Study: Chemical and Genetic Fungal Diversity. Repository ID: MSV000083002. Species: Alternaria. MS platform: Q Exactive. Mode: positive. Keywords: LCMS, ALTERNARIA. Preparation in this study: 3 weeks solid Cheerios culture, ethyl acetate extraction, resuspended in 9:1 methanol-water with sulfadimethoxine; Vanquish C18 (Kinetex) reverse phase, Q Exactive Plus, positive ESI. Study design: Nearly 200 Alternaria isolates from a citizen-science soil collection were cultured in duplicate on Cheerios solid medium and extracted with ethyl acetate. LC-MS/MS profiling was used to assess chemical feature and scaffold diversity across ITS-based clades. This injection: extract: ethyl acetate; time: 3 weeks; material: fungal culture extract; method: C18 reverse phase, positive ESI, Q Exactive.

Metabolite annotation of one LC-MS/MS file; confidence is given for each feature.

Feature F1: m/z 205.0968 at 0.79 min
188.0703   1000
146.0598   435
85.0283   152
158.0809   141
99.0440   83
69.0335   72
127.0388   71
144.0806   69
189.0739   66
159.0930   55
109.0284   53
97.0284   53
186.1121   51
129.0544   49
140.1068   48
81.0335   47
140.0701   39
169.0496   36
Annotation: Likely formula C11H12N2O2 ([M+H]+, ion C11H13N2O2+). Estimated probability 0.93.
Candidates for C11H12N2O2 [M+H]+, with the chance of each: 35% Tryptophan, NC(Cc1c[nH]c2ccccc12)C(=O)O; 12% 2-(1H-indol-3-ylmethylamino)acetic acid, O=C(O)CNCc1c[nH]c2ccccc12; 53% something else

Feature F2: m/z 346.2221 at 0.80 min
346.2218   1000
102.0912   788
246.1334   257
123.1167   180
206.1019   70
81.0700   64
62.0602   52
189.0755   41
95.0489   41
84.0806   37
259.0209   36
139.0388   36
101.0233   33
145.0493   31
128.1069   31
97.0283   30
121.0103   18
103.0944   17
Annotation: Likely formula C17H31NO6 ([M+H]+, ion C17H32NO6+). Estimated probability 0.96.
Candidates for C17H31NO6 [M+H]+, with the chance of each: 16% CC1(C)CC(O)CC(C)(C)N1CCOC(=O)CCC(=O)OCCO (in silico); 3% COC(=O)CC(OCCN1C(C)(C)CC(O)CC1(C)C)C(=O)OC; 81% something else

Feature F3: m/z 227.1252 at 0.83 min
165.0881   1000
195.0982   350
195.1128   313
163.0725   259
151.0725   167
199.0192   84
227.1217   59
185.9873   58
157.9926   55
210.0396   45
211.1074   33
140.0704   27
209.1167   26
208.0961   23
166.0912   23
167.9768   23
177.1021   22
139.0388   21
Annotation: No confident match or formula.

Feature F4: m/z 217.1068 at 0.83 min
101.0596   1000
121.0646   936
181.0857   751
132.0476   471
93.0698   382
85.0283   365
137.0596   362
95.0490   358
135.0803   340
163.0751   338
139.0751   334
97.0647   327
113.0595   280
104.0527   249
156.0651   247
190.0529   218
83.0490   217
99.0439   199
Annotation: The ion is C10H17O5+. Estimated probability 0.99.

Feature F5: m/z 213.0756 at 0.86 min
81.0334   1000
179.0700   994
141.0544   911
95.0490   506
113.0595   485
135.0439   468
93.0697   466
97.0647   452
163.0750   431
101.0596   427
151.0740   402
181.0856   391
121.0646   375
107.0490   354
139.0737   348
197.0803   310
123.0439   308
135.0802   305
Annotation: The ion is C10H13O5+. Estimated probability 0.98.

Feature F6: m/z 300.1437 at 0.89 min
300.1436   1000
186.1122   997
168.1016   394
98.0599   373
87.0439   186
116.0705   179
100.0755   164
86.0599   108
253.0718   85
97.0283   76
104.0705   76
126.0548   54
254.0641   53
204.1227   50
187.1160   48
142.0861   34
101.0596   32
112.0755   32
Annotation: The ion is C14H22NO6+. Estimated probability 0.93.

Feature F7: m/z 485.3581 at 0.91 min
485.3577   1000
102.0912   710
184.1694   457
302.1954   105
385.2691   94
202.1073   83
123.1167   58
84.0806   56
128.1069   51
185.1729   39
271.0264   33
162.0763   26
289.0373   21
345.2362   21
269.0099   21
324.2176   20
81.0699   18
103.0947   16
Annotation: Likely formula C26H48N2O6 ([M+H]+, ion C26H49N2O6+). Estimated probability 0.97.
Candidates for C26H48N2O6 [M+H]+, with the chance of each: 49% CC1(C)CC(OC(=O)CCC(=O)OC2CC(C)(C)N(CCO)C(C)(C)C2)CC(C)(C)N1CCO; 5% CCON1C(C)(C)CC(OC(=O)CCC(=O)OC2CC(C)(C)N(OCC)C(C)(C)C2)CC1(C)C; 46% something else

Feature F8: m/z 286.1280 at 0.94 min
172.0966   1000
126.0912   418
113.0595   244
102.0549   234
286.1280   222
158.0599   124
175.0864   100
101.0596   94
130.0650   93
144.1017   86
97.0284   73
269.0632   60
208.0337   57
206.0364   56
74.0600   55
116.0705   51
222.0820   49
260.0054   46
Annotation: Likely formula C13H19NO6 ([M+H]+, ion C13H20NO6+). Estimated probability 0.93.

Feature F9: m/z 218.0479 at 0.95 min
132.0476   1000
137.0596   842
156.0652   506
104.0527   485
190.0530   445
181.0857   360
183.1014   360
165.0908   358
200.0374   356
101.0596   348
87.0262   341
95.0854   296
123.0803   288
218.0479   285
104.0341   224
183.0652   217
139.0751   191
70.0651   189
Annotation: Likely formula C8H11NO4S ([M+H]+, ion C8H12NO4S+). Estimated probability 0.72.

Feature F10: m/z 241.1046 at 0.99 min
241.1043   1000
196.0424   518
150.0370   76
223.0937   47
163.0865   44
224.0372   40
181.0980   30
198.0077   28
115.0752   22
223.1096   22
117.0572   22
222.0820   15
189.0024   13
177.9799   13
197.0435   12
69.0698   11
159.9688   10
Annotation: Not annotated.

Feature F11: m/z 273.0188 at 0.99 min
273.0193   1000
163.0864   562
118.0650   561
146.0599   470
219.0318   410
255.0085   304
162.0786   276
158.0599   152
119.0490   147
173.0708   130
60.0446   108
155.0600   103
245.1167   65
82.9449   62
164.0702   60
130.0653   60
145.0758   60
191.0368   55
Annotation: The ion is C11H11Cl2N2O2+. Estimated probability 0.95.

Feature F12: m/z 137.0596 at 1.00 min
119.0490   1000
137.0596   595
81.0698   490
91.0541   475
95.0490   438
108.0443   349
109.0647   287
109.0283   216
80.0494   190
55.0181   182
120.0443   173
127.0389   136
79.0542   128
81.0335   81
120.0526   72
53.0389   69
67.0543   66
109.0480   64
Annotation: The ion is C8H9O2+. Estimated probability 1.00. Co-elutes with F9, which gives this ion as a fragment: possibly formed in the source.

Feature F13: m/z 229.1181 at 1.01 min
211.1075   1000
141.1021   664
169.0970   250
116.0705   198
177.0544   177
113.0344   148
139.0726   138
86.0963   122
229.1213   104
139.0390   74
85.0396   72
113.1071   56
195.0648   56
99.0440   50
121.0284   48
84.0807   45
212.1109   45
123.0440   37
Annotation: Likely formula C10H16N2O4 ([M+H]+, ion C10H17N2O4+). Estimated probability 0.97.
Candidates for C10H16N2O4 [M+H]+, with the chance of each: 23% CC(C)CC1NC(=O)C(CC(=O)O)NC1=O; 77% something else

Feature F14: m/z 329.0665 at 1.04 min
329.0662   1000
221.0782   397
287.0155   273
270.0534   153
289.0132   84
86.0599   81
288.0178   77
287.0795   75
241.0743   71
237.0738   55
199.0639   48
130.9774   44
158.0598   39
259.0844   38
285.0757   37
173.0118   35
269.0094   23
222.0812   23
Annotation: Unknown.

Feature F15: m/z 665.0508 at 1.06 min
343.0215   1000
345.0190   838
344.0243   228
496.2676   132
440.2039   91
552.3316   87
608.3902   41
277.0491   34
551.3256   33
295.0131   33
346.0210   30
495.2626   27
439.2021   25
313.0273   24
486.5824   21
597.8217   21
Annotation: No annotation.

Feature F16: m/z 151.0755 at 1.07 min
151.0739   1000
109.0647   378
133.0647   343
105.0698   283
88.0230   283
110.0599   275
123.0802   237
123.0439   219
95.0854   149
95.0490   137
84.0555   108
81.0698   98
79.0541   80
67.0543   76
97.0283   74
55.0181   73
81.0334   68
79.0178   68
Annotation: The ion is C9H11O2+. Estimated probability 0.94.

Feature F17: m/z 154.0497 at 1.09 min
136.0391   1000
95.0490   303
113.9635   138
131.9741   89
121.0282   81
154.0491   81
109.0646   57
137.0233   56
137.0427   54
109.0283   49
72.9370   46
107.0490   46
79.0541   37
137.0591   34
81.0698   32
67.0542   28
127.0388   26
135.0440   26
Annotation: The ion is C7H8NO3+. Estimated probability 1.00.

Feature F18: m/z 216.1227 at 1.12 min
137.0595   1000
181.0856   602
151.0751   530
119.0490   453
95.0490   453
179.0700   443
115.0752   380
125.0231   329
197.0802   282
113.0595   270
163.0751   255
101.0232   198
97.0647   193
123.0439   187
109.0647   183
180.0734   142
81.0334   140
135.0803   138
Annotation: Likely formula C10H14O4 ([M+NH4]+, ion C10H18NO4+). Estimated probability 0.98.

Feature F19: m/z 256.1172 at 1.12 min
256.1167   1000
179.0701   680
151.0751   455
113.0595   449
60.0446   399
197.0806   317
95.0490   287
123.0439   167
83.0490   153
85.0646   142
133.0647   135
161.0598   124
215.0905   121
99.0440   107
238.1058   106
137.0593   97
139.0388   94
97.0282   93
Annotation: The ion is C12H18NO5+. Estimated probability 0.96.

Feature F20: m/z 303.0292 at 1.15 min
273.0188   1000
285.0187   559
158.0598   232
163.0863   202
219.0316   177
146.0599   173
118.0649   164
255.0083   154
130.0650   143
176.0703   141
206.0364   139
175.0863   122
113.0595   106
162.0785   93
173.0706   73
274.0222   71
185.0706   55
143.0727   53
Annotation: Likely formula C12H12Cl2N2O3 ([M+H]+, ion C12H13Cl2N2O3+). Estimated probability 0.92.
